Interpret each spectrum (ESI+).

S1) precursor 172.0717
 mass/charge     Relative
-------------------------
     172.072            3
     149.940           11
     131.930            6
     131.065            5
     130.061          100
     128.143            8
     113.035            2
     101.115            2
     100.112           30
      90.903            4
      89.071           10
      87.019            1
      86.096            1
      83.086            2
Ion C6H10N3O3+, likely [M+H]+ of C6H9N3O3; structure open. RT = 555 s.
Peak assignments: 89.071 C3H9N2O+ (loss of C3HNO2) | 130.061 C4H8N3O2+ (loss of C2H2O) | 172.072 C6H10N3O3+ (precursor)

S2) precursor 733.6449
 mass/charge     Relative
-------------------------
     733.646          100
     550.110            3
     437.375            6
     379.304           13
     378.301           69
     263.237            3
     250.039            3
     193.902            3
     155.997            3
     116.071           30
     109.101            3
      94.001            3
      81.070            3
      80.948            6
Unknown. RT = 556 s

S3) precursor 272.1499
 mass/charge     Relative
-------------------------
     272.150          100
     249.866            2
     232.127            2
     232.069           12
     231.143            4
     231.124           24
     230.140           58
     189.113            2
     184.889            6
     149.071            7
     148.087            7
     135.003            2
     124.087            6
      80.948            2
Ion formula C14H18N5O+; adduct and structure open. Another ion of the same compound would help confirm this. RT = 557 s.
Peak assignments: 124.087 C6H10N3+ (loss of C8H8N2O) | 148.087 C8H10N3+ (loss of C6H8N2O) | 149.071 C8H9N2O+ (loss of C6H9N3) | 230.140 C12H16N5+ (loss of C2H2O) | 231.124 C12H15N4O+ (loss of C2H3N) | 272.150 C14H18N5O+ (precursor)

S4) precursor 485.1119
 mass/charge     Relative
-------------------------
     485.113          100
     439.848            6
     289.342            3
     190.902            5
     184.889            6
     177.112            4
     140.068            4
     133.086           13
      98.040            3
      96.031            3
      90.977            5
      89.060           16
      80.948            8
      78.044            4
Not annotated. RT = 558 s

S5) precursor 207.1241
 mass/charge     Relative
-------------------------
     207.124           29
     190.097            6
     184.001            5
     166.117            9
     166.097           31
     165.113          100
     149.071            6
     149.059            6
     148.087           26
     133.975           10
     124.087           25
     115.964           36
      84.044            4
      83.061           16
Ion formula C10H15N4O+; adduct and structure open. RT = 559 s.
Peak assignments: 83.061 C4H7N2+ (loss of C6H8N2O) | 124.087 C6H10N3+ (loss of C4H5NO) | 148.087 C8H10N3+ (loss of C2H5NO) | 149.071 C8H9N2O+ (loss of C2H6N2) | 165.113 C8H13N4+ (loss of C2H2O) | 166.097 C8H12N3O+ (loss of C2H3N) | 190.097 C10H12N3O+ (loss of NH3) | 207.124 C10H15N4O+ (precursor)

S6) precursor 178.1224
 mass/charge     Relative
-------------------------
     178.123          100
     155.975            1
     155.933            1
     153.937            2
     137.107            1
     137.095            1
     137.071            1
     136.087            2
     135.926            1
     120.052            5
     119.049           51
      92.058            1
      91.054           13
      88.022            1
Ion formula C11H16NO+; adduct and structure open. RT = 560 s.
Peak assignments: 91.054 C7H7+ (loss of C4H9NO) | 119.049 C8H7O+ (loss of C3H9N) | 178.123 C11H16NO+ (precursor)

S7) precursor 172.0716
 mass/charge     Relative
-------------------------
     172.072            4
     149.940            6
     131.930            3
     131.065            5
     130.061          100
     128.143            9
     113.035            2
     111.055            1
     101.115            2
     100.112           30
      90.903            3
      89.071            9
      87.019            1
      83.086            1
Ion C6H10N3O3+, likely [M+H]+ of C6H9N3O3; structure open. RT = 561 s.
Peak assignments: 89.071 C3H9N2O+ (loss of C3HNO2) | 130.061 C4H8N3O2+ (loss of C2H2O) | 172.072 C6H10N3O3+ (precursor)

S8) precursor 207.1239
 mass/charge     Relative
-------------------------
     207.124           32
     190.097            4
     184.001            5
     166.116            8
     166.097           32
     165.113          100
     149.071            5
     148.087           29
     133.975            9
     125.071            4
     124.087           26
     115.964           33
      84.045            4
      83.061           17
Ion formula C10H15N4O+; adduct and structure open. RT = 564 s.
Peak assignments: 83.061 C4H7N2+ (loss of C6H8N2O) | 124.087 C6H10N3+ (loss of C4H5NO) | 148.087 C8H10N3+ (loss of C2H5NO) | 149.071 C8H9N2O+ (loss of C2H6N2) | 165.113 C8H13N4+ (loss of C2H2O) | 166.097 C8H12N3O+ (loss of C2H3N) | 190.097 C10H12N3O+ (loss of NH3) | 207.124 C10H15N4O+ (precursor)

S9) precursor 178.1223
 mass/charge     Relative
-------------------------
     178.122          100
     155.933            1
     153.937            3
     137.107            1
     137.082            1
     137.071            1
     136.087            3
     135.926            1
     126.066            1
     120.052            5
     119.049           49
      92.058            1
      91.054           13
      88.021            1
Ion formula C11H16NO+; adduct and structure open. RT = 566 s.
Peak assignments: 91.054 C7H7+ (loss of C4H9NO) | 119.049 C8H7O+ (loss of C3H9N) | 178.122 C11H16NO+ (precursor)

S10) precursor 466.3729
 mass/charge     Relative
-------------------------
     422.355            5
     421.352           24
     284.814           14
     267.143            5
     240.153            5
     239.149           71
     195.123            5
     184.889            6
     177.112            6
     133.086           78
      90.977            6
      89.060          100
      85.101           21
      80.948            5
Ion C24H52NO7+, likely [M+NH4]+ of C24H48O7; structure open. Class: Carboxylic acids and derivatives. RT = 567 s.
Peak assignments: 85.101 C6H13+ | 195.123 C8H19O5+ | 239.149 C10H23O6+ | 267.143 C11H23O7+ (loss of C13H29N) | 421.352 C23H49O6+ (loss of CH3NO)

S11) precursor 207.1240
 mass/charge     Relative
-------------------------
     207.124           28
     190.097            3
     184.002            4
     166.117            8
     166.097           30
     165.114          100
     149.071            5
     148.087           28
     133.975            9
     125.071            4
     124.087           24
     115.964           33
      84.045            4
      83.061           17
Ion formula C10H15N4O+; adduct and structure open. RT = 570 s.
Peak assignments: 83.061 C4H7N2+ (loss of C6H8N2O) | 84.045 C4H6NO+ (loss of C6H9N3) | 124.087 C6H10N3+ (loss of C4H5NO) | 148.087 C8H10N3+ (loss of C2H5NO) | 149.071 C8H9N2O+ (loss of C2H6N2) | 165.114 C8H13N4+ (loss of C2H2O) | 166.097 C8H12N3O+ (loss of C2H3N) | 207.124 C10H15N4O+ (precursor)

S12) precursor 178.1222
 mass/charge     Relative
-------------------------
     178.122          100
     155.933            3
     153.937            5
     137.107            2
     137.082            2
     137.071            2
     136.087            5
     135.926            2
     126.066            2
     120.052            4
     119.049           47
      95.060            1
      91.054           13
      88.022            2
Ion formula C11H16NO+; adduct and structure open. RT = 572 s.
Peak assignments: 91.054 C7H7+ (loss of C4H9NO) | 119.049 C8H7O+ (loss of C3H9N) | 178.122 C11H16NO+ (precursor)

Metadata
Instrument: Q Exactive
This injection: run type: blank
Project: ONR MouseStudy
Accession: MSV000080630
